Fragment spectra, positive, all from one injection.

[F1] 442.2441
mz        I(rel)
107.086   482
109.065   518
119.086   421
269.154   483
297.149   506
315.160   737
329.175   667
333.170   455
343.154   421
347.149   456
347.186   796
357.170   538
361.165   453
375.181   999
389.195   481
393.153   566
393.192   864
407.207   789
C22H36NO8+; most likely C22H32O8 as [M+NH4]+. No structure assigned. It comes off at 8.5 min.
Peak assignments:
- 407.207 C22H31O7+ (loss of H2O + NH3)
- 393.192 C21H29O7+ (loss of CH7NO)
- 389.195 C22H29O6+ (loss of 2 H2O + NH3)
- 375.181 C21H27O6+ (loss of CH9NO2)
- 361.165 C20H25O6+ (loss of C2H11NO2)
- 357.170 C21H25O5+ (loss of CH11NO3)
- 347.186 C20H27O5+ (loss of C2H9NO3)
- 347.149 C19H23O6+ (loss of C3H13NO2)
- 343.154 C20H23O5+ (loss of C2H13NO3)
- 333.170 C19H25O5+
- 329.175 C20H25O4+
- 315.160 C19H23O4+
- 297.149 C19H21O3+
- 119.086 C9H11+
- 109.065 C7H9O+
- 107.086 C8H11+

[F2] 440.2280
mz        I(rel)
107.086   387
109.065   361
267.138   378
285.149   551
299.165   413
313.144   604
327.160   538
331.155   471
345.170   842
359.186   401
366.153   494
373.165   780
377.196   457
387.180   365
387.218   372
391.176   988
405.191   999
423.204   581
C22H34NO8+; most likely C22H30O8 as [M+NH4]+. No structure assigned. It comes off at 8.5 min.
Peak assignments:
- 405.191 C22H29O7+ (loss of H2O + NH3)
- 391.176 C21H27O7+ (loss of CH7NO)
- 387.180 C22H27O6+ (loss of 2 H2O + NH3)
- 377.196 C21H29O6+ (loss of CH5NO2)
- 373.165 C21H25O6+ (loss of CH9NO2)
- 359.186 C21H27O5+ (loss of CH7NO3)
- 345.170 C20H25O5+ (loss of C2H9NO3)
- 331.155 C19H23O5+
- 327.160 C20H23O4+
- 313.144 C19H21O4+
- 299.165 C19H23O3+
- 109.065 C7H9O+
- 107.086 C8H11+

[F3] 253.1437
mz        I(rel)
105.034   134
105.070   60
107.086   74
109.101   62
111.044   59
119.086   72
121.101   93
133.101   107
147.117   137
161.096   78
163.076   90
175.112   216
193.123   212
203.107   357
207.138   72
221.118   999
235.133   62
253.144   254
Ion formula C14H21O4+; adduct and structure open. It comes off at 8.5 min.
Peak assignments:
- 253.144 C14H21O4+ (precursor)
- 235.133 C14H19O3+ (loss of H2O)
- 221.118 C13H17O3+ (loss of CH4O)
- 207.138 C13H19O2+ (loss of CH2O2)
- 203.107 C13H15O2+ (loss of CH6O2)
- 193.123 C12H17O2+ (loss of C2H4O2)
- 175.112 C12H15O+ (loss of C2H6O3)
- 163.076 C10H11O2+ (loss of C4H10O2)
- 161.096 C11H13O+ (loss of C3H8O3)
- 147.117 C11H15+
- 133.101 C10H13+
- 121.101 C9H13+
- 119.086 C9H11+
- 111.044 C6H7O2+
- 109.101 C8H13+
- 107.086 C8H11+
- 105.070 C8H9+
- 105.034 C7H5O+

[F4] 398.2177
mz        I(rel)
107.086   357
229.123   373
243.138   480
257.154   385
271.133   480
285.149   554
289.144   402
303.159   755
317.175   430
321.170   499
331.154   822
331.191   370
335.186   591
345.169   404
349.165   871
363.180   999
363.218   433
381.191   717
C20H32NO7+; most likely C20H28O7 as [M+NH4]+. No structure assigned. It comes off at 8.5 min.
Peak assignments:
- 381.191 C20H29O7+ (loss of NH3)
- 363.180 C20H27O6+ (loss of H2O + NH3)
- 349.165 C19H25O6+ (loss of CH7NO)
- 345.169 C20H25O5+ (loss of 2 H2O + NH3)
- 335.186 C19H27O5+ (loss of CH5NO2)
- 331.154 C19H23O5+ (loss of CH9NO2)
- 321.170 C18H25O5+ (loss of C2H7NO2)
- 317.175 C19H25O4+ (loss of CH7NO3)
- 303.159 C18H23O4+ (loss of C2H9NO3)
- 289.144 C17H21O4+
- 285.149 C18H21O3+
- 271.133 C17H19O3+
- 257.154 C17H21O2+
- 107.086 C8H11+

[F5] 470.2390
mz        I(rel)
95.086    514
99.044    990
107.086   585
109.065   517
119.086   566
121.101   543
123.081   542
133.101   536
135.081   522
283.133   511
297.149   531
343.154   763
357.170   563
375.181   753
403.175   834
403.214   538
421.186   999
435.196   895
C23H36NO9+; most likely C23H32O9 as [M+NH4]+. No structure assigned. It comes off at 8.5 min.
Peak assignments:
- 421.186 C22H29O8+ (loss of CH7NO)
- 403.175 C22H27O7+ (loss of CH9NO2)
- 375.181 C21H27O6+ (loss of C2H9NO3)
- 357.170 C21H25O5+
- 343.154 C20H23O5+
- 135.081 C9H11O+
- 133.101 C10H13+
- 123.081 C8H11O+
- 121.101 C9H13+
- 119.086 C9H11+
- 109.065 C7H9O+
- 107.086 C8H11+
- 99.044 C5H7O2+
- 95.086 C7H11+

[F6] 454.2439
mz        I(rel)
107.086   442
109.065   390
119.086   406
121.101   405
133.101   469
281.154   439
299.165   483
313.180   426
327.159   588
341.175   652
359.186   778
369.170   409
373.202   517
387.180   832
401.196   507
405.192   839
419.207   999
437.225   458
C23H36NO8+; most likely C23H32O8 as [M+NH4]+. No structure assigned. Likely class: Prenol lipids. It comes off at 8.6 min.
Peak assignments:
- 419.207 C23H31O7+ (loss of H2O + NH3)
- 405.192 C22H29O7+ (loss of CH7NO)
- 401.196 C23H29O6+ (loss of 2 H2O + NH3)
- 387.180 C22H27O6+ (loss of CH9NO2)
- 373.202 C22H29O5+ (loss of CH7NO3)
- 369.170 C22H25O5+ (loss of CH11NO3)
- 359.186 C21H27O5+ (loss of C2H9NO3)
- 341.175 C21H25O4+
- 327.159 C20H23O4+
- 313.180 C20H25O3+
- 133.101 C10H13+
- 121.101 C9H13+
- 119.086 C9H11+
- 109.065 C7H9O+
- 107.086 C8H11+

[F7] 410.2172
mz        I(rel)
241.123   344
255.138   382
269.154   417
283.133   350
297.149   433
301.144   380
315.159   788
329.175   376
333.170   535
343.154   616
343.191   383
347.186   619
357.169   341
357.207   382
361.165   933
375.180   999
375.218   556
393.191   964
C21H32NO7+; most likely C21H28O7 as [M+NH4]+. No structure assigned. It comes off at 8.6 min.
Peak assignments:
- 393.191 C21H29O7+ (loss of NH3)
- 375.180 C21H27O6+ (loss of H2O + NH3)
- 361.165 C20H25O6+ (loss of CH7NO)
- 357.169 C21H25O5+ (loss of 2 H2O + NH3)
- 347.186 C20H27O5+ (loss of CH5NO2)
- 343.154 C20H23O5+ (loss of CH9NO2)
- 333.170 C19H25O5+ (loss of C2H7NO2)
- 329.175 C20H25O4+ (loss of CH7NO3)
- 315.159 C19H23O4+ (loss of C2H9NO3)
- 301.144 C18H21O4+
- 297.149 C19H21O3+
- 283.133 C18H19O3+
- 269.154 C18H21O2+

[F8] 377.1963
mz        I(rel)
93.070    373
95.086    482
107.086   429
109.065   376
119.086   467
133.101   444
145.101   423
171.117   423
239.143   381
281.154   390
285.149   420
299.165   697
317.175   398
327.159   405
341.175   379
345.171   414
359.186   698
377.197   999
Ion formula C21H29O6+; adduct and structure open. It comes off at 8.6 min.
Peak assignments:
- 377.197 C21H29O6+ (precursor)
- 359.186 C21H27O5+ (loss of H2O)
- 345.171 C20H25O5+ (loss of CH4O)
- 341.175 C21H25O4+ (loss of 2 H2O)
- 327.159 C20H23O4+ (loss of CH6O2)
- 317.175 C19H25O4+ (loss of C2H4O2)
- 299.165 C19H23O3+ (loss of C2H6O3)
- 285.149 C18H21O3+ (loss of C3H8O3)
- 281.154 C19H21O2+ (loss of C2H8O4)
- 239.143 C17H19O+
- 171.117 C13H15+
- 145.101 C11H13+
- 133.101 C10H13+
- 119.086 C9H11+
- 109.065 C7H9O+
- 107.086 C8H11+
- 95.086 C7H11+
- 93.070 C7H9+

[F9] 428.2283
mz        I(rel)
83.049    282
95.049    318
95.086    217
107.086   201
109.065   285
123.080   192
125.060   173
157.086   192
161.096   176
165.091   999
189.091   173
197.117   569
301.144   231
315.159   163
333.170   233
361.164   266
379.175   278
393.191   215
Ion formula C21H34NO8+; adduct and structure open. It comes off at 8.6 min.
Peak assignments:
- 393.191 C21H29O7+ (loss of H2O + NH3)
- 379.175 C20H27O7+ (loss of CH7NO)
- 361.164 C20H25O6+ (loss of CH9NO2)
- 333.170 C19H25O5+ (loss of C2H9NO3)
- 315.159 C19H23O4+
- 301.144 C18H21O4+
- 197.117 C11H17O3+
- 189.091 C12H13O2+
- 165.091 C10H13O2+
- 161.096 C11H13O+
- 157.086 C8H13O3+
- 125.060 C7H9O2+
- 123.080 C8H11O+
- 109.065 C7H9O+
- 107.086 C8H11+
- 95.086 C7H11+
- 95.049 C6H7O+
- 83.049 C5H7O+

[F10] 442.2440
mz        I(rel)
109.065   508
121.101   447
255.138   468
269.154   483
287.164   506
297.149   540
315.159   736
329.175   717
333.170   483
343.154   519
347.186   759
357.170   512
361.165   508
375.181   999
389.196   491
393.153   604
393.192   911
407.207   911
C22H36NO8+; most likely C22H32O8 as [M+NH4]+. No structure assigned. It comes off at 8.6 min.
Peak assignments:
- 407.207 C22H31O7+ (loss of H2O + NH3)
- 393.192 C21H29O7+ (loss of CH7NO)
- 389.196 C22H29O6+ (loss of 2 H2O + NH3)
- 375.181 C21H27O6+ (loss of CH9NO2)
- 361.165 C20H25O6+ (loss of C2H11NO2)
- 357.170 C21H25O5+ (loss of CH11NO3)
- 347.186 C20H27O5+ (loss of C2H9NO3)
- 343.154 C20H23O5+ (loss of C2H13NO3)
- 333.170 C19H25O5+
- 329.175 C20H25O4+
- 315.159 C19H23O4+
- 297.149 C19H21O3+
- 121.101 C9H13+
- 109.065 C7H9O+

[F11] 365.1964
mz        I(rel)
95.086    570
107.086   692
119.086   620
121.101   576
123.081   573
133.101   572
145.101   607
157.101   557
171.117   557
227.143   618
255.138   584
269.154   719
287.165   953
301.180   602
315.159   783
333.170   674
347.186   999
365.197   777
C20H29O6+; most likely C20H28O6 as [M+H]+. No structure assigned. It comes off at 8.6 min.
Peak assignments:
- 365.197 C20H29O6+ (precursor)
- 347.186 C20H27O5+ (loss of H2O)
- 333.170 C19H25O5+ (loss of CH4O)
- 315.159 C19H23O4+ (loss of CH6O2)
- 301.180 C19H25O3+ (loss of CH2O2 + H2O)
- 287.165 C18H23O3+ (loss of C2H6O3)
- 269.154 C18H21O2+ (loss of C2H8O4)
- 255.138 C17H19O2+
- 227.143 C16H19O+
- 171.117 C13H15+
- 157.101 C12H13+
- 145.101 C11H13+
- 133.101 C10H13+
- 123.081 C8H11O+
- 121.101 C9H13+
- 119.086 C9H11+
- 107.086 C8H11+
- 95.086 C7H11+

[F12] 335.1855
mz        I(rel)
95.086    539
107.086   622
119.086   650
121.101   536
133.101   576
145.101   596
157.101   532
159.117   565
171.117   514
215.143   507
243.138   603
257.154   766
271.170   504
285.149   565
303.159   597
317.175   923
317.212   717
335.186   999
Ion formula C19H27O5+; adduct and structure open. It comes off at 8.7 min.
Peak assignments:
- 335.186 C19H27O5+ (precursor)
- 317.175 C19H25O4+ (loss of H2O)
- 303.159 C18H23O4+ (loss of CH4O)
- 285.149 C18H21O3+ (loss of CH6O2)
- 271.170 C18H23O2+ (loss of CH2O2 + H2O)
- 257.154 C17H21O2+ (loss of C2H6O3)
- 243.138 C16H19O2+ (loss of C3H8O3)
- 215.143 C15H19O+
- 171.117 C13H15+
- 159.117 C12H15+
- 157.101 C12H13+
- 145.101 C11H13+
- 133.101 C10H13+
- 121.101 C9H13+
- 119.086 C9H11+
- 107.086 C8H11+
- 95.086 C7H11+

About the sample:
Source given for the study: environmental samples
Acquired on: Q Exactive
Preparation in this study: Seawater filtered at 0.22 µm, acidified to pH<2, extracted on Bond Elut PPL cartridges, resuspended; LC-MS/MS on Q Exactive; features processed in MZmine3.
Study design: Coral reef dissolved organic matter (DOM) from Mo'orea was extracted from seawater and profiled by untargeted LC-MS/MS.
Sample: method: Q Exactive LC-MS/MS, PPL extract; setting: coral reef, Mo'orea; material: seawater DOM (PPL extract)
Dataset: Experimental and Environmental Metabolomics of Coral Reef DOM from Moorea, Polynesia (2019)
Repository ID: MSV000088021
